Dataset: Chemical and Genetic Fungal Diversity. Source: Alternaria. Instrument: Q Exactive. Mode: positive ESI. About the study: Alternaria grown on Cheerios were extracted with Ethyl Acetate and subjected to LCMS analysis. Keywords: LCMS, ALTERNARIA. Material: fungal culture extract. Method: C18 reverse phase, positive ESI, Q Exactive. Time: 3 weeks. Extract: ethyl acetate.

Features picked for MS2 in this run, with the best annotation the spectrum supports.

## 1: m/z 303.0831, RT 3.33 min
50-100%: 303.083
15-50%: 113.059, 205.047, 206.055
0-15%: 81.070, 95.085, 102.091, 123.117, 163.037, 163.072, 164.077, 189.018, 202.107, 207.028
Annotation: Ion C14H16NaO6+, likely [M+Na]+ of C14H16O6; structure open.
Peaks:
81.070 C6H9+
95.085 C7H11+
113.059 C6H9O2+
163.072 C8H12NaO2+
205.047 C9H10NaO4+ loss of C5H6O2
206.055 C9H11NaO4+•
207.028 C10H7O5+ loss of C4H9NaO
303.083 precursor
Possible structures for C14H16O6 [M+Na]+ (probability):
COc1cc(C(C)(O)C2OC(=O)C=C2C)oc(=O)c1C (in silico) (0.14)
COC1=CC(=O)OC2(C)C1C1C(OC)=CC(=O)OC12C (0.04)
something else (0.82)

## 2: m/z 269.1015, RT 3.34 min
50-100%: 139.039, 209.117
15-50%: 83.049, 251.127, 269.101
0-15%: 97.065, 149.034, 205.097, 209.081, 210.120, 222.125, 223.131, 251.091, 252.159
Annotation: Ion C13H17O6+, likely [M+H]+ of C13H16O6; structure open.
Peaks:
83.049 C5H7O+
97.065 C6H9O+
139.039 C7H7O3+
209.081 C11H13O4+ loss of C2H4O2
251.091 C13H15O5+ loss of H2O
269.101 precursor

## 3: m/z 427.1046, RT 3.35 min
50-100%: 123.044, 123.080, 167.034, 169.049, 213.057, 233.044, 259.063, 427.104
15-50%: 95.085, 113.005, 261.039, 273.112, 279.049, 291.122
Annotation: Composition C19H23O9S+; not identified further.
Peaks:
95.085 C7H11+
113.005 C5H5OS+
123.044 C7H7O2+
123.080 C8H11O+
167.034 C8H7O4+
169.049 C8H9O4+
213.057 C10H13O3S+
233.044 C12H9O5+
259.063 C11H15O5S+
261.039 C13H9O6+
273.112 C16H17O4+
279.049 C13H11O7+
291.122 C16H19O5+
427.104 precursor

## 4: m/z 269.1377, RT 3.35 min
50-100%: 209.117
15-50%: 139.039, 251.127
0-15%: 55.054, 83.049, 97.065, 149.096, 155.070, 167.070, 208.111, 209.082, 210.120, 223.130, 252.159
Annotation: Composition C14H21O5+; not identified further.
Peaks:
83.049 C5H7O+
97.065 C6H9O+
139.039 C7H7O3+
209.117 C12H17O3+ loss of C2H4O2
251.127 C14H19O4+ loss of H2O

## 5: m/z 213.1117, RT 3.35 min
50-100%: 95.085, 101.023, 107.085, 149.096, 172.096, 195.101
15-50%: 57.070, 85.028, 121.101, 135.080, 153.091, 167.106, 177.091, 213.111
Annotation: Composition C11H17O4+; not identified further.
Peaks:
57.070 C4H9+
85.028 C4H5O2+
95.085 C7H11+
101.023 C4H5O3+
107.085 C8H11+
121.101 C9H13+ loss of C2H4O4
135.080 C9H11O+ loss of C2H6O3
149.096 C10H13O+ loss of CH2O2 + H2O
153.091 C9H13O2+ loss of C2H4O2
167.106 C10H15O2+ loss of CH2O2
177.091 C11H13O2+ loss of 2 H2O
195.101 C11H15O3+ loss of H2O
213.111 precursor

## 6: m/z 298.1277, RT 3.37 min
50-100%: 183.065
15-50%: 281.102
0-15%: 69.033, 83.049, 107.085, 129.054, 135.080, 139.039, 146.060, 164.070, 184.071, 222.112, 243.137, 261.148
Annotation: Ion C14H20NO6+, likely [M+NH4]+ of C14H16O6; structure open.
Peaks:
69.033 C4H5O+
83.049 C5H7O+
107.085 C8H11+
129.054 C6H9O3+
135.080 C9H11O+
139.039 C7H7O3+
164.070 C9H10NO2+
183.065 C9H11O4+
222.112 C12H16NO3+ loss of C2H4O3
281.102 C14H17O6+ loss of NH3
Possible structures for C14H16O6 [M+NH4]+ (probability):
COc1cc(C(C)(O)C2OC(=O)C=C2C)oc(=O)c1C (in silico) (0.08)
COc1cc(C2(C)OC2C(C)=CC(=O)O)oc(=O)c1C (in silico) (0.04)
something else (0.88)

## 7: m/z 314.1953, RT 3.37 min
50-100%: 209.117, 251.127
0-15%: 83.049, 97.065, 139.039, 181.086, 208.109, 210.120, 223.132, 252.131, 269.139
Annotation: Ion formula probably C16H28NO5+.
Peaks:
83.049 C5H7O+
139.039 C7H7O3+
209.117 C12H17O3+
251.127 C14H19O4+ loss of C2H9NO

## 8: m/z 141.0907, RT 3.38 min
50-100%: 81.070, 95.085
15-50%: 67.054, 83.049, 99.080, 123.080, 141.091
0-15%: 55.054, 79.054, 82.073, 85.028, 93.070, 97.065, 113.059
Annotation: Composition C8H13O2+; not identified further.
Peaks:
55.054 C4H7+ loss of C4H6O2
67.054 C5H7+ loss of C3H6O2
79.054 C6H7+ loss of C2H6O2
81.070 C6H9+ loss of C2H4O2
83.049 C5H7O+ loss of C3H6O
85.028 C4H5O2+ loss of C4H8
93.070 C7H9+ loss of CH4O2
95.085 C7H11+ loss of CH2O2
97.065 C6H9O+ loss of C2H4O
99.080 C6H11O+ loss of C2H2O
113.059 C6H9O2+ loss of C2H4
123.080 C8H11O+ loss of H2O
141.091 precursor

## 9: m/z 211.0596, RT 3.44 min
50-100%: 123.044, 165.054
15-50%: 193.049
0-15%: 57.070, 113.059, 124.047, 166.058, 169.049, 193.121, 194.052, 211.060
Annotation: Ion C10H11O5+, likely [M+H]+ of C10H10O5; structure open.
Peaks:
123.044 C7H7O2+ loss of C3H4O3
165.054 C9H9O3+ loss of CH2O2
169.049 C8H9O4+ loss of C2H2O
193.049 C10H9O4+ loss of H2O
211.060 precursor

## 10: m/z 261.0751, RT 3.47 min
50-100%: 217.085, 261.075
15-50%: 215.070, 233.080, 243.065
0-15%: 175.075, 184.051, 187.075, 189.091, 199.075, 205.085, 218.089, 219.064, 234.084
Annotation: Ion C14H13O5+, likely [M+H]+ of C14H12O5; structure open.
Peaks:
187.075 C12H11O2+ loss of C2H2O3
189.091 C12H13O2+ loss of C2O3
199.075 C13H11O2+ loss of CH2O3
215.070 C13H11O3+ loss of CH2O2
217.085 C13H13O3+ loss of CO2
233.080 C13H13O4+ loss of CO
243.065 C14H11O4+ loss of H2O
261.075 precursor
Possible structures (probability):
1-deoxyrubralactone, COc1cc(O)c2c(=O)oc3c(c2c1)C(C)CC3=O as [M+H]+ (0.19)
Alternarienonic acid, COc1cc(O)c(C(=O)O)c(C2=C(C)CC(O)C2=O)c1 as [M+H-H2O]+ (0.07)
something else (0.74)

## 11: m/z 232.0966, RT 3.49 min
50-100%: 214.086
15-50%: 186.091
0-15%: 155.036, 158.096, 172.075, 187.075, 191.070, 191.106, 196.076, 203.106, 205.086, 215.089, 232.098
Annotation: Ion C13H14NO3+, likely [M+H]+ of C13H13NO3; structure open.
Peaks:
186.091 C12H12NO+ loss of CH2O2
191.070 C11H11O3+ loss of C2H3N
196.076 C13H10NO+ loss of 2 H2O
205.086 C12H13O3+ loss of HCN
214.086 C13H12NO2+ loss of H2O
232.098 precursor

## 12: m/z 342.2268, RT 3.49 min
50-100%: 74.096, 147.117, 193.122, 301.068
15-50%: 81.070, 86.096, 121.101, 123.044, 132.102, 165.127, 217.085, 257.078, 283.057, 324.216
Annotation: Ion C18H32NO5+, likely [M+H]+ of C18H31NO5; structure open. Class: Carboxylic acids and derivatives.
Peaks:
74.096 C4H12N+
81.070 C6H9+
86.096 C5H12N+
121.101 C9H13+
123.044 C7H7O2+
132.102 C6H14NO2+
147.117 C11H15+
165.127 C11H17O+
193.122 C12H17O2+
324.216 C18H30NO4+ loss of H2O
